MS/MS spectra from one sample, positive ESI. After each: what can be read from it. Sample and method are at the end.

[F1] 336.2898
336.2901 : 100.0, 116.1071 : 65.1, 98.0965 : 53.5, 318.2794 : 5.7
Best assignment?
C21H38NO2+; most likely C21H37NO2 as [M+H]+. No structure assigned. Retention 9.2 min.
Peak assignments: 336.2901: C21H38NO2+ precursor; 318.2794: C21H36NO+; 116.1071: C6H14NO+; 98.0965: C6H12N+

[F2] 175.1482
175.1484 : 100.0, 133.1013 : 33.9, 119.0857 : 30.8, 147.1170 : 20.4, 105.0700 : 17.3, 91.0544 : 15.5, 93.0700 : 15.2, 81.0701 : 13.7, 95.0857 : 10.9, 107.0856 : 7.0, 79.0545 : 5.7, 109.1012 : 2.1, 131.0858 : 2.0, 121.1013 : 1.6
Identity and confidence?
Composition C13H19+; not identified further. Retention 9.2 min.
Peak assignments: 175.1484: C13H19+ precursor; 147.1170: C11H15+; 133.1013: C10H13+; 131.0858: C10H11+; 121.1013: C9H13+; 119.0857: C9H11+; 109.1012: C8H13+; 107.0856: C8H11+; 105.0700: C8H9+; 95.0857: C7H11+; 93.0700: C7H9+; 91.0544: C7H7+; 81.0701: C6H9+; 79.0545: C6H7+

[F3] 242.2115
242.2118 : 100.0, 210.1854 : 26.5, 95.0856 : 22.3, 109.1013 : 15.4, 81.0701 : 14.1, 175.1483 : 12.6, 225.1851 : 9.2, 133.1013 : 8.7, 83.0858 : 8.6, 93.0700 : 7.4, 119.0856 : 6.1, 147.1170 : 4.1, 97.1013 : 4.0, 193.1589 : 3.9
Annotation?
Composition C14H28NO2+; not identified further. Retention 9.2 min.
Peak assignments: 242.2118: C14H28NO2+ precursor; 225.1851: C14H25O2+; 210.1854: C13H24NO+; 193.1589: C13H21O+; 175.1483: C13H19+; 147.1170: C11H15+; 133.1013: C10H13+; 119.0856: C9H11+; 109.1013: C8H13+; 97.1013: C7H13+; 95.0856: C7H11+; 93.0700: C7H9+; 83.0858: C6H11+; 81.0701: C6H9+

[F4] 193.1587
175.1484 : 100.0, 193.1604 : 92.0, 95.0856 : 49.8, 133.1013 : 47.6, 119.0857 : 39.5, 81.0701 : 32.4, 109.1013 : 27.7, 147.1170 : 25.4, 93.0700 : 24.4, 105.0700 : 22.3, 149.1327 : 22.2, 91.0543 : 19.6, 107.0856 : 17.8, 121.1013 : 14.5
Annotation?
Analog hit: FA 14:1 | [M+H-H2O]+ | delta -16.0313 | -CH4. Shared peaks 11, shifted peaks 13. That gives C13H21O+. The formula is firmer than the structure. Retention 9.2 min.
Peak assignments: 193.1604: C13H21O+ precursor; 175.1484: C13H19+; 149.1327: C11H17+; 147.1170: C11H15+; 133.1013: C10H13+; 121.1013: C9H13+; 119.0857: C9H11+; 109.1013: C8H13+; 107.0856: C8H11+; 105.0700: C8H9+; 95.0856: C7H11+; 93.0700: C7H9+; 91.0543: C7H7+; 81.0701: C6H9+

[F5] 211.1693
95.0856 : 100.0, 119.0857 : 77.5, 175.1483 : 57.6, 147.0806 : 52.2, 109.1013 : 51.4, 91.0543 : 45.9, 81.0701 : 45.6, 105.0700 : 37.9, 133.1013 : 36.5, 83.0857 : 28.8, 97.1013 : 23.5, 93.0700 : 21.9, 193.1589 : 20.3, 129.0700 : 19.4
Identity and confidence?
C13H23O2+; most likely C13H22O2 as [M+H]+. No structure assigned. Retention 9.2 min.
Peak assignments: 193.1589: C13H21O+; 175.1483: C13H19+; 133.1013: C10H13+; 109.1013: C8H13+; 105.0700: C8H9+; 97.1013: C7H13+; 95.0856: C7H11+; 93.0700: C7H9+; 91.0543: C7H7+; 83.0857: C6H11+; 81.0701: C6H9+

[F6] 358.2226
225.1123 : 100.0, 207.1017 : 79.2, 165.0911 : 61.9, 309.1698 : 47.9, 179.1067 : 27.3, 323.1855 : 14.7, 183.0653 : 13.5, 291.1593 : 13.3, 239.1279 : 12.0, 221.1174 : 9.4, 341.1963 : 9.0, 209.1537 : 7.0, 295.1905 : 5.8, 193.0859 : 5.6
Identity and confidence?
C18H32NO6+; most likely C18H28O6 as [M+NH4]+. No structure assigned. Retention 9.3 min.
Peak assignments: 341.1963: C18H29O6+; 323.1855: C18H27O5+; 309.1698: C17H25O5+; 295.1905: C17H27O4+; 291.1593: C17H23O4+; 239.1279: C13H19O4+; 225.1123: C12H17O4+; 209.1537: C13H21O2+; 193.0859: C11H13O3+; 183.0653: C9H11O4+; 179.1067: C11H15O2+; 165.0911: C10H13O2+

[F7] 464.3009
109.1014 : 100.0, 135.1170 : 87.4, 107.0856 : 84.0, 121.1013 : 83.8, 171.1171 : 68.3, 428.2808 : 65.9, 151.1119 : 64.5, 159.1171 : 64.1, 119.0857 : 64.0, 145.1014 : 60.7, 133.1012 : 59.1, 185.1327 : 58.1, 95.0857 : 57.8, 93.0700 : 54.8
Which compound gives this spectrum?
C26H42NO6+; most likely C26H41NO6 as [M+H]+. No structure assigned. Retention 9.3 min.
Peak assignments: 428.2808: C26H38NO4+; 185.1327: C14H17+; 171.1171: C13H15+; 159.1171: C12H15+; 151.1119: C10H15O+; 145.1014: C11H13+; 135.1170: C10H15+; 133.1012: C10H13+; 121.1013: C9H13+; 119.0857: C9H11+; 109.1014: C8H13+; 107.0856: C8H11+; 95.0857: C7H11+; 93.0700: C7H9+

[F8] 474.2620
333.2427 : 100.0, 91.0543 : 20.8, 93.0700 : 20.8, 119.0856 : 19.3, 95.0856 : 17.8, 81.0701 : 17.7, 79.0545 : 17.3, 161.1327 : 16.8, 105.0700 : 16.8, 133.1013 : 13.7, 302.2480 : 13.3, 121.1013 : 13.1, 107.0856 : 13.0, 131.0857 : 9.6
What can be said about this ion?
LPE 18:4, C23H40NO7P, [M+H]+; lysophosphatidylethanolamine by its class-specific fragments. Retention 9.3 min.
Peak assignments: 333.2427: C21H33O3+; 302.2480: C20H32NO+; 161.1327: C12H17+; 133.1013: C10H13+; 131.0857: C10H11+; 121.1013: C9H13+; 119.0856: C9H11+; 107.0856: C8H11+; 105.0700: C8H9+; 95.0856: C7H11+; 93.0700: C7H9+; 91.0543: C7H7+; 81.0701: C6H9+; 79.0545: C6H7+

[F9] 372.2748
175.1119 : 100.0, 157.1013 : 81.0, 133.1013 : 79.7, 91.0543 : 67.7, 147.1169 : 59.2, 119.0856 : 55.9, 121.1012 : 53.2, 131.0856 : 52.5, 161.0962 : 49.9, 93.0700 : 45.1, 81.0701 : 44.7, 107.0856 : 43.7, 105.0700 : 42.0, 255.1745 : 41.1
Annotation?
Composition C20H38NO5+; not identified further. Retention 9.3 min.
Peak assignments: 255.1745: C18H23O+; 175.1119: C12H15O+; 161.0962: C11H13O+; 157.1013: C12H13+; 147.1169: C11H15+; 133.1013: C10H13+; 131.0856: C10H11+; 121.1012: C9H13+; 119.0856: C9H11+; 107.0856: C8H11+; 105.0700: C8H9+; 93.0700: C7H9+; 91.0543: C7H7+; 81.0701: C6H9+

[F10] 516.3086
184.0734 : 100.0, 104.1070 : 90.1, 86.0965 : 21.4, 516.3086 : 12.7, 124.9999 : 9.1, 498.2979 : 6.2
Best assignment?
lysophosphatidylcholine; LPC 18:4; C26H46NO7P; [M+H]+. Retention 9.3 min.
Peak assignments: 516.3086: C26H47NO7P+ precursor; 498.2979: C26H45NO6P+; 184.0734: C5H15NO4P+; 124.9999: C2H6O4P+; 104.1070: C5H14NO+; 86.0965: C5H12N+

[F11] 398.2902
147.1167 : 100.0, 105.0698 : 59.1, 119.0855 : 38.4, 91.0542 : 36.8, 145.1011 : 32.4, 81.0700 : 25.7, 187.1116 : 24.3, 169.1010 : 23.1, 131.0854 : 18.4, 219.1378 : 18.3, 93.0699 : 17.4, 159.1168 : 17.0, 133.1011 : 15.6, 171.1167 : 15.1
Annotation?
C22H40NO5+; most likely C22H36O5 as [M+NH4]+. No structure assigned. Retention 9.3 min.
Peak assignments: 187.1116: C13H15O+; 171.1167: C13H15+; 169.1010: C13H13+; 159.1168: C12H15+; 147.1167: C11H15+; 145.1011: C11H13+; 133.1011: C10H13+; 131.0854: C10H11+; 119.0855: C9H11+; 105.0698: C8H9+; 93.0699: C7H9+; 91.0542: C7H7+; 81.0700: C6H9+

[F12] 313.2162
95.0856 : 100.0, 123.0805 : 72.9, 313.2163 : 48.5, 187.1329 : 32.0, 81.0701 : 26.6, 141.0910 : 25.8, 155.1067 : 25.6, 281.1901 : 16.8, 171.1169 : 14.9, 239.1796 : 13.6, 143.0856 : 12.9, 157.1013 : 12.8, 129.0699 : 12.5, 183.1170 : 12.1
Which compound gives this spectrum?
Composition C21H29O2+; not identified further. Retention 9.3 min.
Peak assignments: 313.2163: C21H29O2+ precursor; 281.1901: C20H25O+; 239.1796: C18H23+; 183.1170: C14H15+; 171.1169: C13H15+; 157.1013: C12H13+; 155.1067: C9H15O2+; 143.0856: C11H11+; 141.0910: C8H13O2+; 129.0699: C10H9+; 123.0805: C8H11O+; 95.0856: C7H11+; 81.0701: C6H9+

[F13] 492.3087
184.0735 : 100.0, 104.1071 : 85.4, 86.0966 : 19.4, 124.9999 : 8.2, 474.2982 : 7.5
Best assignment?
lysophosphatidylcholine; LPC 16:2; C24H46NO7P; [M+H]+. Double-bond position and branching are not determined. Retention 9.3 min.
Peak assignments: 474.2982: C24H45NO6P+; 184.0735: C5H15NO4P+; 124.9999: C2H6O4P+; 104.1071: C5H14NO+; 86.0966: C5H12N+

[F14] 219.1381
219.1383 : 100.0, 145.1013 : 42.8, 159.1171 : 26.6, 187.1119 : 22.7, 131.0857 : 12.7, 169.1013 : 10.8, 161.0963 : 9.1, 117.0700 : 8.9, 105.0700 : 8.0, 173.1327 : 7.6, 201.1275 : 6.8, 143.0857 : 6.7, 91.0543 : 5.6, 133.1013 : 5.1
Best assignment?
Composition C14H19O2+; not identified further. Retention 9.4 min.
Peak assignments: 219.1383: C14H19O2+ precursor; 201.1275: C14H17O+; 187.1119: C13H15O+; 173.1327: C13H17+; 169.1013: C13H13+; 161.0963: C11H13O+; 159.1171: C12H15+; 145.1013: C11H13+; 143.0857: C11H11+; 133.1013: C10H13+; 131.0857: C10H11+; 117.0700: C9H9+; 105.0700: C8H9+; 91.0543: C7H7+

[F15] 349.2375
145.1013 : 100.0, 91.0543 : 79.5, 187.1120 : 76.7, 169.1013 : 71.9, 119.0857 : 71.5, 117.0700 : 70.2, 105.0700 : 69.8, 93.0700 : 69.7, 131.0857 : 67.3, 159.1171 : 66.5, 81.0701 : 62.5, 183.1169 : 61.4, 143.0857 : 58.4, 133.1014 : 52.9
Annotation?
Composition C21H33O4+; not identified further. Retention 9.4 min.
Peak assignments: 187.1120: C13H15O+; 183.1169: C14H15+; 169.1013: C13H13+; 159.1171: C12H15+; 145.1013: C11H13+; 143.0857: C11H11+; 133.1014: C10H13+; 131.0857: C10H11+; 119.0857: C9H11+; 117.0700: C9H9+; 105.0700: C8H9+; 93.0700: C7H9+; 91.0543: C7H7+; 81.0701: C6H9+

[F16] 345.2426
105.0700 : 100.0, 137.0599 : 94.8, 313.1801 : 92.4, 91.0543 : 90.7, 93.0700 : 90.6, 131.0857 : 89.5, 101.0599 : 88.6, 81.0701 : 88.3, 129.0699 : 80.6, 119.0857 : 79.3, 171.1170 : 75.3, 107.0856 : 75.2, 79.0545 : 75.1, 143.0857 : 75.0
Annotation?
Composition C22H33O3+; not identified further. Retention 9.4 min.
Peak assignments: 171.1170: C13H15+; 143.0857: C11H11+; 137.0599: C8H9O2+; 131.0857: C10H11+; 129.0699: C10H9+; 119.0857: C9H11+; 107.0856: C8H11+; 105.0700: C8H9+; 101.0599: C5H9O2+; 93.0700: C7H9+; 91.0543: C7H7+; 81.0701: C6H9+; 79.0545: C6H7+

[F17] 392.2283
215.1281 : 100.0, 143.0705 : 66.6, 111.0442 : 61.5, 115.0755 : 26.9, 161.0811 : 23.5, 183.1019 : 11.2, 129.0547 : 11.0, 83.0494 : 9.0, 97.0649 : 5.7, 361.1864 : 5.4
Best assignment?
C18H34NO8+; most likely C18H30O8 as [M+NH4]+. No structure assigned. Retention 9.4 min.
Peak assignments: 361.1864: C17H29O8+; 215.1281: C11H19O4+; 183.1019: C10H15O3+; 161.0811: C7H13O4+; 143.0705: C7H11O3+; 129.0547: C6H9O3+; 115.0755: C6H11O2+; 111.0442: C6H7O2+; 97.0649: C6H9O+; 83.0494: C5H7O+
Candidates for C18H30O8 [M+NH4]+, with the chance of each: COC(=O)CCCCC(=O)OCCCCOC(=O)CCCCC(=O)OC 31%; none of these 69%

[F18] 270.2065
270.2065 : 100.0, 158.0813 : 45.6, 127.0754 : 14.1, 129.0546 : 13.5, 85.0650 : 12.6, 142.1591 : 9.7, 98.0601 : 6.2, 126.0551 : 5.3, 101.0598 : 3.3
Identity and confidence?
Ion formula probably C15H28NO3+. Retention 9.4 min.
Peak assignments: 270.2065: C15H28NO3+ precursor; 158.0813: C7H12NO3+; 142.1591: C9H20N+; 129.0546: C6H9O3+; 127.0754: C7H11O2+; 126.0551: C6H8NO2+; 101.0598: C5H9O2+; 98.0601: C5H8NO+; 85.0650: C5H9O+

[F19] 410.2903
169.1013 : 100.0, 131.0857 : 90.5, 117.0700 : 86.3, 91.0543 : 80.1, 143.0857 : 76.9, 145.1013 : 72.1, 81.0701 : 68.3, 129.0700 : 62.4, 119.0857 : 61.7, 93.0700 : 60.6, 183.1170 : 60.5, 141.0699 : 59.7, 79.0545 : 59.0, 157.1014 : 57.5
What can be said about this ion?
Composition C23H40NO5+; not identified further. Retention 9.4 min.
Peak assignments: 183.1170: C14H15+; 169.1013: C13H13+; 157.1014: C12H13+; 145.1013: C11H13+; 143.0857: C11H11+; 141.0699: C11H9+; 131.0857: C10H11+; 129.0700: C10H9+; 119.0857: C9H11+; 117.0700: C9H9+; 93.0700: C7H9+; 91.0543: C7H7+; 81.0701: C6H9+; 79.0545: C6H7+

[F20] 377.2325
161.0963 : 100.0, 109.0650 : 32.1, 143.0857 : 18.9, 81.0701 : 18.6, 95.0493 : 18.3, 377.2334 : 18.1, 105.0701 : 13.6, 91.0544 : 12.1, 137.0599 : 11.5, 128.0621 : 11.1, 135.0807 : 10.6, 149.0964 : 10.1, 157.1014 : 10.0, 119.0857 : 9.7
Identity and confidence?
Composition C22H33O5+; not identified further. Retention 9.4 min.
Peak assignments: 377.2334: C22H33O5+ precursor; 161.0963: C11H13O+; 157.1014: C12H13+; 149.0964: C10H13O+; 143.0857: C11H11+; 137.0599: C8H9O2+; 135.0807: C9H11O+; 128.0621: C10H8+•; 119.0857: C9H11+; 109.0650: C7H9O+; 105.0701: C8H9+; 95.0493: C6H7O+; 91.0544: C7H7+; 81.0701: C6H9+

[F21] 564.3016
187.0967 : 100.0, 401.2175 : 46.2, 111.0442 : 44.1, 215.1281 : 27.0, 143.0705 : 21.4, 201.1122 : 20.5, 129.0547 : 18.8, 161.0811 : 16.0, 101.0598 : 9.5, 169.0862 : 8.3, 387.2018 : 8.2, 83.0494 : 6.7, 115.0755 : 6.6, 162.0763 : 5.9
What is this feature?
C26H46NO12+; most likely C26H42O12 as [M+NH4]+. No structure assigned. Retention 9.4 min.
Peak assignments: 401.2175: C20H33O8+; 387.2018: C19H31O8+; 215.1281: C11H19O4+; 201.1122: C10H17O4+; 187.0967: C9H15O4+; 169.0862: C9H13O3+; 162.0763: C6H12NO4+; 161.0811: C7H13O4+; 143.0705: C7H11O3+; 129.0547: C6H9O3+; 115.0755: C6H11O2+; 111.0442: C6H7O2+; 101.0598: C5H9O2+; 83.0494: C5H7O+

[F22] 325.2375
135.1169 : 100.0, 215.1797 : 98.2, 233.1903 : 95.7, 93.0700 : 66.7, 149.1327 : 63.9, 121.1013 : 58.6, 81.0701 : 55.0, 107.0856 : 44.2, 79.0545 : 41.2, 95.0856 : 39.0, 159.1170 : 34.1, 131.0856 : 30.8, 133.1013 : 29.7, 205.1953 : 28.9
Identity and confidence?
Composition C19H33O4+; not identified further. Retention 9.5 min.
Peak assignments: 233.1903: C16H25O+; 215.1797: C16H23+; 205.1953: C15H25+; 159.1170: C12H15+; 149.1327: C11H17+; 135.1169: C10H15+; 133.1013: C10H13+; 131.0856: C10H11+; 121.1013: C9H13+; 107.0856: C8H11+; 95.0856: C7H11+; 93.0700: C7H9+; 81.0701: C6H9+; 79.0545: C6H7+

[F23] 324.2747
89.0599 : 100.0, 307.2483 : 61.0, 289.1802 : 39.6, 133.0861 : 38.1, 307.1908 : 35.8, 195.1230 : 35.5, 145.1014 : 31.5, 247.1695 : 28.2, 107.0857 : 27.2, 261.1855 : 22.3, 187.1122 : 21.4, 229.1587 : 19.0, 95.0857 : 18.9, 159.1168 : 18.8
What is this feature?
C16H38NO5+; most likely C16H34O5 as [M+NH4]+. No structure assigned. Retention 9.5 min.
Peak assignments: 307.2483: C16H35O5+; 195.1230: C8H19O5+; 159.1168: C12H15+; 145.1014: C11H13+; 133.0861: C6H13O3+; 107.0857: C8H11+; 95.0857: C7H11+; 89.0599: C4H9O2+
Candidates for C16H34O5 [M+NH4]+, with the chance of each: CCCCCCCCOCCOCCOCCOCCO 12%; none of these 88%

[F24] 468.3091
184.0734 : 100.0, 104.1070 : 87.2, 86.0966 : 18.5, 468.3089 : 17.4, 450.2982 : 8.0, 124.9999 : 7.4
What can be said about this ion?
lysophosphatidylcholine; LPC 14:0; C22H46NO7P; [M+H]+. Retention 9.5 min.
Peak assignments: 468.3089: C22H47NO7P+ precursor; 450.2982: C22H45NO6P+; 184.0734: C5H15NO4P+; 124.9999: C2H6O4P+; 104.1070: C5H14NO+; 86.0966: C5H12N+

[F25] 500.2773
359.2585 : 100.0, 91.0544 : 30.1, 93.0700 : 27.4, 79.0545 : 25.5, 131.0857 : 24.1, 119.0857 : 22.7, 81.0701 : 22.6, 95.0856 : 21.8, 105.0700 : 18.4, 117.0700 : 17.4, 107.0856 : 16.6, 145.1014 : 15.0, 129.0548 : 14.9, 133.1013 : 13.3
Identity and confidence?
LPE 20:5, C25H42NO7P, [M+H]+; lysophosphatidylethanolamine by its class-specific fragments. Retention 9.5 min.
Peak assignments: 359.2585: C23H35O3+; 145.1014: C11H13+; 133.1013: C10H13+; 131.0857: C10H11+; 129.0548: C6H9O3+; 119.0857: C9H11+; 117.0700: C9H9+; 107.0856: C8H11+; 105.0700: C8H9+; 95.0856: C7H11+; 93.0700: C7H9+; 91.0544: C7H7+; 81.0701: C6H9+; 79.0545: C6H7+

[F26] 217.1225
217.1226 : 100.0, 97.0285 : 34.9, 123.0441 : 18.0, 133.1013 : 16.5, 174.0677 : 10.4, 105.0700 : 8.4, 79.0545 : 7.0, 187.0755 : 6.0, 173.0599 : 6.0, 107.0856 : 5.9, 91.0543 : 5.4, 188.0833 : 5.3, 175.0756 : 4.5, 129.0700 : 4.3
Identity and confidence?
Composition C14H17O2+; not identified further. Retention 9.5 min.
Peak assignments: 217.1226: C14H17O2+ precursor; 188.0833: C12H12O2+•; 187.0755: C12H11O2+; 175.0756: C11H11O2+; 174.0677: C11H10O2+•; 173.0599: C11H9O2+; 133.1013: C10H13+; 129.0700: C10H9+; 123.0441: C7H7O2+; 107.0856: C8H11+; 105.0700: C8H9+; 97.0285: C5H5O2+; 91.0543: C7H7+; 79.0545: C6H7+

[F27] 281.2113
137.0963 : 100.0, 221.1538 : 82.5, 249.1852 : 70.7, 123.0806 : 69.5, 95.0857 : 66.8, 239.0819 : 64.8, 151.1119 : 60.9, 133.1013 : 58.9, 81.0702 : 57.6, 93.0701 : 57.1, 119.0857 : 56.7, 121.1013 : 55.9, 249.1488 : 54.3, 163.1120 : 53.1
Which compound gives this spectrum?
Composition C17H29O3+; not identified further. Retention 9.5 min.
Peak assignments: 249.1852: C16H25O2+; 221.1538: C14H21O2+; 163.1120: C11H15O+; 151.1119: C10H15O+; 137.0963: C9H13O+; 133.1013: C10H13+; 123.0806: C8H11O+; 121.1013: C9H13+; 119.0857: C9H11+; 95.0857: C7H11+; 93.0701: C7H9+; 81.0702: C6H9+

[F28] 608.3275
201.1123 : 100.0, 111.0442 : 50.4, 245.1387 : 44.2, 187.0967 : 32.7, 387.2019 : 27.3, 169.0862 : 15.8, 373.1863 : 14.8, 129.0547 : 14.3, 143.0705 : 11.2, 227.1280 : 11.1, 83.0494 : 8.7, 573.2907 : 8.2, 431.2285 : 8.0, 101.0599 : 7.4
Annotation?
C28H50NO13+; most likely C28H46O13 as [M+NH4]+. No structure assigned. Retention 9.5 min.
Peak assignments: 573.2907: C28H45O12+; 431.2285: C21H35O9+; 387.2019: C19H31O8+; 373.1863: C18H29O8+; 245.1387: C12H21O5+; 227.1280: C12H19O4+; 201.1123: C10H17O4+; 187.0967: C9H15O4+; 169.0862: C9H13O3+; 143.0705: C7H11O3+; 129.0547: C6H9O3+; 111.0442: C6H7O2+; 101.0599: C5H9O2+; 83.0494: C5H7O+

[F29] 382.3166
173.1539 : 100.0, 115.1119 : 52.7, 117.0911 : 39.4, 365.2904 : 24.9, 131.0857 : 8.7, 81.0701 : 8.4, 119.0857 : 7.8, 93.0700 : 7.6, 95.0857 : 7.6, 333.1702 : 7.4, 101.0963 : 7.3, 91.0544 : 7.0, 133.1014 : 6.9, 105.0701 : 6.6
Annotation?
C19H44NO6+; most likely C19H40O6 as [M+NH4]+. No structure assigned. Retention 9.6 min.
Peak assignments: 365.2904: C19H41O6+; 173.1539: C10H21O2+; 133.1014: C10H13+; 131.0857: C10H11+; 119.0857: C9H11+; 117.0911: C6H13O2+; 115.1119: C7H15O+; 105.0701: C8H9+; 101.0963: C6H13O+; 95.0857: C7H11+; 93.0700: C7H9+; 91.0544: C7H7+; 81.0701: C6H9+
Candidates for C19H40O6 [M+NH4]+, with the chance of each: 5,8,11,14-tetramethyl-4,7,10,13,16-pentaoxaicosan-2-ol, CCCCOCC(C)OCC(C)OCC(C)OCC(C)OCC(C)O 7%; CCCCOC(C)COC(C)COC(C)COC(C)COC(C)CO 4%; none of these 89%

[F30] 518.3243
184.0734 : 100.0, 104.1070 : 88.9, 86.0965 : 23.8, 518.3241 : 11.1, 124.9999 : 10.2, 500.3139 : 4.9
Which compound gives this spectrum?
Lipid: LPC 18:3 (C26H48NO7P, [M+H]+). Retention 9.6 min.
Peak assignments: 518.3241: C26H49NO7P+ precursor; 500.3139: C26H47NO6P+; 184.0734: C5H15NO4P+; 124.9999: C2H6O4P+; 104.1070: C5H14NO+; 86.0965: C5H12N+

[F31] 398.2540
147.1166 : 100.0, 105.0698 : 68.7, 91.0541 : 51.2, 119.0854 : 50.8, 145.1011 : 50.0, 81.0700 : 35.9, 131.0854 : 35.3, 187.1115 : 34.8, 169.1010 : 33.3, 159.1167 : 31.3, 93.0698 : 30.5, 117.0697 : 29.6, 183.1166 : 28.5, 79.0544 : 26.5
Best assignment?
C21H36NO6+; most likely C21H32O6 as [M+NH4]+. No structure assigned. Retention 9.6 min.
Peak assignments: 187.1115: C13H15O+; 183.1166: C14H15+; 169.1010: C13H13+; 159.1167: C12H15+; 147.1166: C11H15+; 145.1011: C11H13+; 131.0854: C10H11+; 119.0854: C9H11+; 117.0697: C9H9+; 105.0698: C8H9+; 93.0698: C7H9+; 91.0541: C7H7+; 81.0700: C6H9+; 79.0544: C6H7+

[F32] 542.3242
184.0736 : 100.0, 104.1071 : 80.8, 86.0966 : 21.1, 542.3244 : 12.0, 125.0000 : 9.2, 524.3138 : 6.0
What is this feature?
[M+H]+ of LPC 20:5, C28H48NO7P (rule-based lipid annotation). Retention 9.6 min.
Peak assignments: 542.3244: C28H49NO7P+ precursor; 524.3138: C28H47NO6P+; 184.0736: C5H15NO4P+; 125.0000: C2H6O4P+; 104.1071: C5H14NO+; 86.0966: C5H12N+

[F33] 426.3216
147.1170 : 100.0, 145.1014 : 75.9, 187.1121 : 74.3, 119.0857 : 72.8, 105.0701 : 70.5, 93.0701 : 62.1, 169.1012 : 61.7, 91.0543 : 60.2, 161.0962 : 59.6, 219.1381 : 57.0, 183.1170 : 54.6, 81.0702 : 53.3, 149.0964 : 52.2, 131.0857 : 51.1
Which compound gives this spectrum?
C24H44NO5+; most likely C24H40O5 as [M+NH4]+. No structure assigned. Retention 9.6 min.
Peak assignments: 219.1381: C14H19O2+; 187.1121: C13H15O+; 183.1170: C14H15+; 169.1012: C13H13+; 161.0962: C11H13O+; 149.0964: C10H13O+; 147.1170: C11H15+; 145.1014: C11H13+; 131.0857: C10H11+; 119.0857: C9H11+; 105.0701: C8H9+; 93.0701: C7H9+; 91.0543: C7H7+; 81.0702: C6H9+

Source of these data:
Source given for the study: Ocean Environmental Samples
Acquired on: Q Exactive
This injection: method: Q Exactive
Data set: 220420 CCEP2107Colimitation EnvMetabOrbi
Tags: Ocean
